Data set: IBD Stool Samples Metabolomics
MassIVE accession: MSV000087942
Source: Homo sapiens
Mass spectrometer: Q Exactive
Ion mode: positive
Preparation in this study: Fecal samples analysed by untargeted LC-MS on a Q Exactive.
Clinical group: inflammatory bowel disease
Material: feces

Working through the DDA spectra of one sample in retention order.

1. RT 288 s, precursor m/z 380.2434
318.2146,23
317.2114,100 C20H29O3+ (CH5NO2 lost)
299.2006,12
247.1330,8 C15H19O3+
236.1362,8
235.1331,36 C14H19O3+
222.1208,6
221.1174,38 C13H17O3+
217.1223,7 C14H17O2+
203.1072,7 C13H15O2+
195.1021,4 C11H15O3+
Result: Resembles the [M+NH4]+ spectrum of methyl (4aR)-5,6-dihydroxy-1,1-dimethyl-7-propan-2-yl-2,3,4,9,10,10a-hexahydrophenanthrene-4a-carboxylate (COC(=O)C12CCCC(C)(C)C1CCc1cc(C(C)C)c(O)c(O)c12, m/z 364.2482); the precursor differs by +O. (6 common, 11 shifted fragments) Likely C21H30O5, observed as [M+NH4]+. The formula is firmer than the structure.

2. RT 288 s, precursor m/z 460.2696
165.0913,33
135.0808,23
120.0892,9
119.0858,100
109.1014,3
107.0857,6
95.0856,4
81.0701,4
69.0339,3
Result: No confident match or formula.

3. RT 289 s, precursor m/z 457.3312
457.3282,18 C29H45O4+ precursor
205.1228,16 C13H17O2+
203.1800,19 C15H23+
165.0913,100 C10H13O2+
149.0963,16 C10H13O+
147.1173,16 C11H15+
135.1172,20 C10H15+
121.1015,21 C9H13+
119.0858,20 C9H11+
109.1014,32 C8H13+
107.0857,23 C8H11+
95.0857,33 C7H11+
81.0701,30 C6H9+
69.0702,16 C5H9+
Result: The ion is C29H45O4+. Estimated probability 1.00.

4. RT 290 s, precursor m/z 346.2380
346.2379,100 C21H32NO3+ precursor
273.1486,8 C17H21O3+ (C4H11N lost)
175.0757,6 C11H11O2+
163.0754,13 C10H11O2+
149.0599,16 C9H9O2+
124.0477,6
123.0443,81 C7H7O2+
107.0493,12 C7H7O+
95.0856,6 C7H11+
81.0701,6 C6H9+
81.0337,5 C5H5O+
74.0967,11 C4H12N+
67.0546,5 C5H7+
57.0704,7 C4H9+
Result: Likely formula C21H31NO3 ([M+H]+, ion C21H32NO3+). Estimated probability 0.75.

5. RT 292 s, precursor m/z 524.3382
488.3203,32 C29H46NO3S+ (2 H2O lost)
339.2685,35 C24H35O+
321.2578,30
165.0913,51 C10H13O2+
150.0587,100 C5H12NO2S+
135.1172,22 C10H15+
133.1015,21 C10H13+
133.0321,27 C5H9O2S+
121.1016,22 C9H13+
109.1015,26 C8H13+
107.0858,22 C8H11+
104.0530,37 C4H10NS+
95.0856,35 C7H11+
81.0701,41 C6H9+
Result: Likely formula C29H49NO5S ([M+H]+, ion C29H50NO5S+). Estimated probability 0.93.
Candidates for C29H49NO5S [M+H]+, with the chance of each: 22% Met-DCA, CSCCC(NC(=O)CCC(C)C1CCC2C3CCC4CC(O)CCC4(C)C3CC(O)C12C)C(=O)O; 78% other

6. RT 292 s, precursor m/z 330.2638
295.2275,34 C18H31O3+ (H2O + NH3 lost)
279.2324,33
277.2165,60 C18H29O2+ (2 H2O + NH3 lost)
147.1174,30 C11H15+
139.1119,31 C9H15O+
135.1172,42 C10H15+
121.1014,43 C9H13+
109.1014,55 C8H13+
107.0857,41 C8H11+
95.0856,83 C7H11+
93.0700,63 C7H9+
81.0701,100 C6H9+
79.0544,41 C6H7+
67.0546,58 C5H7+
Result: The ion is C18H36NO4+. Likely class: Fatty Acyls. Estimated probability 1.00.

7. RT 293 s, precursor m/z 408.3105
391.2852,19 C24H39O4+ (NH3 lost)
374.2772,23
373.2743,83 C24H37O3+ (H2O + NH3 lost)
356.2669,24
355.2635,85 C24H35O2+ (2 H2O + NH3 lost)
337.2529,30 C24H33O+ (H9NO3 lost)
310.2613,25
309.2579,100 C23H33+ (CH9NO4 lost)
149.1328,17 C11H17+
147.1172,15 C11H15+
145.1015,44 C11H13+
95.0856,17 C7H11+
84.0809,16
81.0701,19 C6H9+
Result: The ion is C24H42NO4+. Estimated probability 1.00.

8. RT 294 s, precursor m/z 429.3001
287.2009,42 C19H27O2+
269.1903,44 C19H25O+
251.1794,25 C19H23+
159.1167,24 C12H15+
151.0756,100 C9H11O2+
135.1172,29 C10H15+
133.1014,26 C10H13+
121.1014,29 C9H13+
109.1014,44 C8H13+
107.0857,26 C8H11+
95.0856,51 C7H11+
81.0701,52 C6H9+
71.0495,29 C4H7O+
69.0702,24 C5H9+
Result: The ion is C27H41O4+. Estimated probability 1.00.

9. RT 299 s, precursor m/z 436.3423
383.3315,36
367.3000,61
273.2217,38 C19H29O+
255.2108,34
205.1227,45 C13H17O2+
191.1073,100 C12H15O2+
151.0756,83 C9H11O2+
121.1015,35 C9H13+
109.1014,58 C8H13+
107.0856,39 C8H11+
99.0806,56 C6H11O+
95.0856,38 C7H11+
93.0700,37 C7H9+
81.0701,60 C6H9+
Result: The ion is C26H46NO4+. Estimated probability 0.99.

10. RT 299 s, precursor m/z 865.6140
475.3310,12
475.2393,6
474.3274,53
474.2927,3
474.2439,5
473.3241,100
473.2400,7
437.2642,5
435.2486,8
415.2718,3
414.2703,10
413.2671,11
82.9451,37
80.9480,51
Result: Unknown.

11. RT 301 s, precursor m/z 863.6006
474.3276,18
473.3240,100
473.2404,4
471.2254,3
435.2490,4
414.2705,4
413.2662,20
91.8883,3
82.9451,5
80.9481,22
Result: Not annotated.

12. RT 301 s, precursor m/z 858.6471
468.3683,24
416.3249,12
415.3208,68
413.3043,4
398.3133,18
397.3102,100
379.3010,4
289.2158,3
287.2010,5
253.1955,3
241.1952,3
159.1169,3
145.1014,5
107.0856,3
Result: Unassigned.

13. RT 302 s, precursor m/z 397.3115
397.3108,77 C27H41O2+ precursor
215.1799,22 C16H23+
161.1327,20 C12H17+
159.1170,26 C12H15+
147.1172,25 C11H15+
145.1015,21 C11H13+
135.1172,22 C10H15+
133.1017,21 C10H13+
121.1014,24 C9H13+
119.0859,22 C9H11+
109.1014,29 C8H13+
95.0856,35 C7H11+
85.0286,100 C4H5O2+
81.0701,42 C6H9+
Result: The ion is C27H41O2+. Estimated probability 0.91.

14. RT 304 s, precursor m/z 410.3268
374.2774,10
358.2828,28
357.2794,100 C24H37O2+ (2 H2O + NH3 lost)
356.2667,28
339.2676,14
338.2559,13
215.1794,10 C16H23+
195.1382,9 C12H19O2+
135.1172,12 C10H15+
121.1014,9 C9H13+
109.1014,10 C8H13+
107.0856,9 C8H11+
95.0855,19 C7H11+
81.0701,14 C6H9+
Result: Level 3: C24H40O4 | [M+NH4]+ | ChenoDeoxyCholic acid or isomer | C12(C)CCC3C(C(O)CC4CC(O)CCC43C)C1CCC2C(C)CCC(=O)O Alternative with the same formula: Deoxycholic acid (CC(CCC(=O)O)C1CCC2C3CCC4CC(O)CCC4(C)C3CC(O)C12C).

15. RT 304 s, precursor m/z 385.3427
385.3427,15 C22H45N2O3+ precursor
322.3110,6 C21H40NO+ (CH5NO2 lost)
147.1129,6 C6H15N2O2+
130.0866,11 C6H12NO2+
95.0857,3
85.0842,4
84.0809,100 C5H10N+
Result: Likely formula C22H44N2O3 ([M+H]+, ion C22H45N2O3+). Likely class: Carboxylic acids and derivatives. Estimated probability 0.97.
Candidates for C22H44N2O3 [M+H]+, with the chance of each: 18% 2-amino-6-(hexadecanoylamino)hexanoic acid, CCCCCCCCCCCCCCCC(=O)NCCCCC(N)C(=O)O; 12% Lys-C16:0, CCCCCCCCCCCCCCCC(=O)NC(CCCCN)C(=O)O; 70% other

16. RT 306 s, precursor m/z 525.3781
166.0945,25
165.0912,100 C10H13O2+
135.1171,28 C10H15+
123.1173,23 C9H15+
121.1014,39 C9H13+
109.1014,53 C8H13+
107.0859,24 C8H11+
95.0856,75 C7H11+
93.0701,34 C7H9+
91.8895,23
85.0650,23 C5H9O+
81.0701,81 C6H9+
69.0702,30 C5H9+
67.0546,36 C5H7+
Result: Best ion formula, uncertain: C30H53O7+. Estimated probability 0.74.
Candidates for C30H52O7 [M+H]+, with the chance of each: 10% Cubensic acid, CCC(C)CC(C=C(C)C(O)C(C)C=CC(O)C(C)C=CC(O)C(C)C=C(C)C(O)C(C)C(=O)O)CO; 90% other

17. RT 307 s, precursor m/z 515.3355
515.3356,100 C31H47O6+ precursor
223.1692,13 C14H23O2+
221.1538,18 C14H21O2+
219.1383,12 C14H19O2+
149.0964,13 C10H13O+
133.1016,14 C10H13+
121.1016,18 C9H13+
119.0859,14 C9H11+
107.0858,18 C8H11+
99.0805,15 C6H11O+
95.0856,29 C7H11+
93.0700,13 C7H9+
81.0701,30 C6H9+
67.0546,14 C5H7+
Result: Ion C31H47O6+; neutral C31H46O6, RDBE 9; structure open.

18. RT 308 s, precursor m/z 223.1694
223.1694,46 C14H23O2+ precursor
200.9727,37
187.1484,45 C14H19+ (2 H2O lost)
163.1481,33 C12H19+ (C2H4O2 lost)
159.9693,59
155.9749,36
147.1172,54 C11H15+ (C3H8O2 lost)
141.9590,67
121.1015,51 C9H13+
113.9640,82
109.1015,51 C8H13+
95.0856,100 C7H11+
93.0700,48 C7H9+
81.0701,86 C6H9+
Result: The ion is C14H23O2+. Estimated probability 1.00.

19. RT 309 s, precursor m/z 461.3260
431.2496,6
205.1232,8 C13H17O2+
166.0948,11
165.0913,100 C10H13O2+
151.0757,6 C9H11O2+
149.0965,8 C10H13O+
135.1172,6 C10H15+
133.1017,6 C10H13+
123.1171,6 C9H15+
119.0858,14 C9H11+
109.1014,12 C8H13+
95.0856,15 C7H11+
81.0701,16 C6H9+
69.0703,8 C5H9+
Result: The ion is C28H45O5+. Estimated probability 0.97.

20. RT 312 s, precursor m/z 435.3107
165.0913,100 C10H13O2+
161.1329,19 C12H17+
147.1172,24 C11H15+
145.1015,20 C11H13+
139.1123,30 C9H15O+
135.1171,20 C10H15+
121.1013,22 C9H13+
109.1014,23 C8H13+
107.0857,27 C8H11+
97.0649,20 C6H9O+
95.0857,29 C7H11+
93.0700,24 C7H9+
81.0701,40 C6H9+
69.0703,50 C5H9+
Result: The ion is C26H43O5+. Estimated probability 0.92.

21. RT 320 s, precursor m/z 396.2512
396.2513,100 C23H35NNaO3+ precursor
161.1328,5 C12H17+
159.1169,5 C12H15+
147.1171,6 C11H15+
135.0805,5 C9H11O+
133.1017,6 C10H13+
133.0861,6
131.0859,5 C10H11+
109.1014,10 C8H13+
95.0856,12 C7H11+
93.0700,6 C7H9+
89.0599,5
81.0701,9 C6H9+
69.0702,9 C5H9+
Result: Likely formula C23H35NO3 ([M+Na]+, ion C23H35NNaO3+). Likely class: Phenols. Another ion of the same compound would help confirm this. Estimated probability 0.91.

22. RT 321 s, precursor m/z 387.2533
387.2511,17 C24H35O4+ precursor
205.1224,22 C13H17O2+
203.1073,36 C13H15O2+
175.1120,11 C12H15O+
166.0948,13
165.0913,100 C10H13O2+
161.1325,11 C12H17+
137.0602,71 C8H9O2+
123.1171,14 C9H15+
121.1015,15 C9H13+
109.1014,19 C8H13+
95.0856,20 C7H11+
81.0701,14 C6H9+
67.0546,10 C5H7+
Result: The ion is C24H35O4+. Estimated probability 1.00.

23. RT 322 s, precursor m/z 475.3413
445.2653,10
439.3211,9 C29H43O3+ (2 H2O lost)
205.1227,21 C13H17O2+
203.1075,10 C13H15O2+
191.1072,11 C12H15O2+
166.0949,11
165.0913,100 C10H13O2+
121.1014,9 C9H13+
119.0859,9 C9H11+
109.1014,13 C8H13+
107.0858,11 C8H11+
95.0857,16 C7H11+
81.0701,13 C6H9+
69.0703,12 C5H9+
Result: The ion is C29H47O5+. Estimated probability 0.99.

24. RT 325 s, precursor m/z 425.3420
205.1228,13 C13H17O2+
191.1071,9 C12H15O2+
166.0945,10
165.0913,100 C10H13O2+
149.0965,8 C10H13O+
137.1329,8 C10H17+
123.1172,7 C9H15+
109.1014,17 C8H13+
95.0856,20 C7H11+
85.0286,62 C4H5O2+
83.0857,7 C6H11+
81.0701,25 C6H9+
69.0702,15 C5H9+
60.0813,7
Result: The ion is C29H45O2+. Likely class: Prenol lipids. Estimated probability 0.98.

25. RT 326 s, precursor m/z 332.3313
332.3314,100 C23H42N+ precursor
241.2723,4
240.2688,25 C16H34N+ (C7H8 lost)
119.0858,2
92.0576,4
91.0543,49 C7H7+
58.0656,21 C3H8N+
Result: The ion is C23H42N+. Estimated probability 1.00.

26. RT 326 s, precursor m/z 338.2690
229.1952,36 C17H25+
189.1642,53 C14H21+
161.1326,56 C12H17+
147.1172,33 C11H15+
135.1172,40 C10H15+
133.1015,54 C10H13+
121.1015,70 C9H13+
119.0858,54 C9H11+
109.1014,32 C8H13+
107.0857,41 C8H11+
105.0701,38 C8H9+
95.0856,100 C7H11+
93.0700,45 C7H9+
81.0701,94 C6H9+
Result: The ion is C20H36NO3+. Estimated probability 1.00.

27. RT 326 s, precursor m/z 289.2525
289.2528,66 C20H33O+ precursor
271.2423,46 C20H31+ (H2O lost)
226.1804,40
161.1326,35 C12H17+
149.1328,75 C11H17+
135.1173,46 C10H15+
123.1171,41 C9H15+
121.1014,56 C9H13+
109.1014,63 C8H13+
107.0856,55 C8H11+
95.0857,100 C7H11+
93.0699,39 C7H9+
90.9767,88
81.0701,84 C6H9+
Result: The ion is C20H33O+. Estimated probability 1.00.

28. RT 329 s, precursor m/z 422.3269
406.3038,14
405.3001,47 C25H41O4+ (NH3 lost)
374.2773,16
373.2740,65 C24H37O3+ (CH7NO lost)
369.2791,26 C25H37O2+ (2 H2O + NH3 lost)
356.2667,22
355.2634,71 C24H35O2+ (CH9NO2 lost)
337.2527,30 C24H33O+ (CH11NO3 lost)
310.2611,28
309.2578,100 C23H33+
215.1796,18 C16H23+
199.1487,11 C15H19+
149.1327,19 C11H17+
145.1015,40 C11H13+
Result: The ion is C25H44NO4+. Likely class: Steroids and steroid derivatives. Estimated probability 1.00.

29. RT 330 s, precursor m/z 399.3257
191.1070,21 C12H15O2+
177.0913,36 C11H13O2+
163.0754,18 C10H11O2+
151.0755,9 C9H11O2+
149.0964,31 C10H13O+
138.0635,8
137.0601,100 C8H9O2+
109.1014,11 C8H13+
97.1013,8 C7H13+
95.0856,14 C7H11+
81.0701,13 C6H9+
71.0858,9 C5H11+
69.0702,8 C5H9+
57.0704,9 C4H9+
Result: Likely formula C27H42O2 ([M+H]+, ion C27H43O2+). Estimated probability 0.72.
Candidates for C27H42O2 [M+H]+, with the chance of each: 30% CC(C)=CCCC(C)=CCCC(C)CCCC1(C)CCc2cc(O)cc(C)c2O1; 70% other

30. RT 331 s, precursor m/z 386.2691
386.2693,100 C24H36NO3+ precursor
342.2073,9 C21H28NO3+ (C3H8 lost)
324.3273,12
257.1907,15 C18H25O+
165.0917,12 C10H13O2+
147.1171,10 C11H15+
126.0225,9
123.0444,48 C7H7O2+
112.0760,12 C6H10NO+
95.0858,18 C7H11+
86.0966,35 C5H12N+
84.0808,9 C5H10N+
81.0702,13 C6H9+
69.0704,9 C5H9+
Result: Likely formula C24H35NO3 ([M+H]+, ion C24H36NO3+). Estimated probability 0.80.
Candidates for C24H35NO3 [M+H]+, with the chance of each: 16% O=C(C=CC=CCCCCCCCCc1ccc(O)c(O)c1)N1CCCCC1 (in silico); 84% other

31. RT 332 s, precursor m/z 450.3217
416.2876,12
415.2846,37 C26H39O4+ (H2O + NH3 lost)
356.2668,28
355.2634,100 C24H35O2+ (C2H9NO3 lost)
337.2528,26 C24H33O+
319.2425,8 C24H31+
310.2612,30
309.2578,97 C23H33+
245.1538,9 C16H21O2+
215.1797,8 C16H23+
199.1487,9 C15H19+
149.1328,22 C11H17+
147.1172,9 C11H15+
145.1015,48 C11H13+
Result: Likely formula C26H40O5 ([M+NH4]+, ion C26H44NO5+). Likely class: Steroids and steroid derivatives. Estimated probability 0.98.
Candidates for C26H40O5 [M+NH4]+, with the chance of each: 48% CC(=O)OC1CCC2(C)C(CCC3C2CC(=O)C2(C)C(C(C)CCC(=O)O)CCC32)C1; 52% other

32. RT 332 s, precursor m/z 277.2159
277.2160,100 C18H29O2+ precursor
149.0238,61
135.1173,78 C10H15+
121.1015,85 C9H13+
109.1013,49 C8H13+
107.0856,60 C8H11+
97.0649,46 C6H9O+
95.0855,94 C7H11+
93.0700,78 C7H9+
81.0701,94 C6H9+
79.0544,43 C6H7+
71.0859,46 C5H11+
67.0546,66 C5H7+
57.0704,43 C4H9+
Result: The ion is C18H29O2+. Estimated probability 1.00.

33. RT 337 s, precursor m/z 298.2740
245.2266,45 C18H29+ (2 H2O + NH3 lost)
141.1278,91 C9H17O+
123.1171,54 C9H15+
118.0864,39 C5H12NO2+
109.1014,59 C8H13+
97.1014,72 C7H13+
95.0856,71 C7H11+
83.0857,88 C6H11+
81.0701,98 C6H9+
72.0811,40 C4H10N+
71.0859,82 C5H11+
69.0703,87 C5H9+
67.0546,48 C5H7+
57.0704,100 C4H9+
Result: The ion is C18H36NO2+. Estimated probability 1.00.
